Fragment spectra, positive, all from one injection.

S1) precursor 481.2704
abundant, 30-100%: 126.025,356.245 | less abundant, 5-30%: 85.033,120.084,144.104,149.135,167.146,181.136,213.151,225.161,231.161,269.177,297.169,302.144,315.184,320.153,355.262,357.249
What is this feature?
Ion C24H38FN4O3S+; neutral C24H37FN4O3S, RDBE 8; structure open. Elutes at 230 s.
Fragment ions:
- 355.262 C20H36FN2S+ (loss of C4H2N2O3)
- 149.135 C8H18FO+
- 144.104 C7H14NO2+
- 120.084 C5H14NS+

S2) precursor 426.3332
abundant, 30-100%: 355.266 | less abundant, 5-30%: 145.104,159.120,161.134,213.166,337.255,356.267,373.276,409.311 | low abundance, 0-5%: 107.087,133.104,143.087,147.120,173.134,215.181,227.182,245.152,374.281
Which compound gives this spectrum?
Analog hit: a known compound | CC(=O)NNC1CCC2(C)C(C1)CC(O)C1C2CC(O)C2(C)C(C(C)CCC(=O)O)CCC12 | [M+NH4]+ | delta -56.0262 | -C3H4O. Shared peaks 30, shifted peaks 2. Likely C23H40N2O4, observed as [M+NH4]+. The scaffold is a hypothesis. Elutes at 330 s.
Fragment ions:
- 409.311 C23H41N2O4+ (loss of NH3)
- 245.152 C11H21N2O4+ (loss of C12H23N)
- 227.182 C17H23+ (loss of C6H21N3O4)
- 213.166 C16H21+
- 173.134 C13H17+
- 161.134 C12H17+
- 143.087 C11H11+
- 107.087 C8H11+

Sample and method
Organism: Mus musculus
Mass spectrometer: impact
Time: day 10 post-infection
Infection phase: post
Method: LC-MS C18 positive ESI, maXis Impact
Health: Chagas disease (infected)
Latitude and longitude as deposited: 32.84 N, 117.26 W
Material: feces
Extract: 50% methanol
Treatment: Trypanosoma cruzi infection (CL+Luc)
Repository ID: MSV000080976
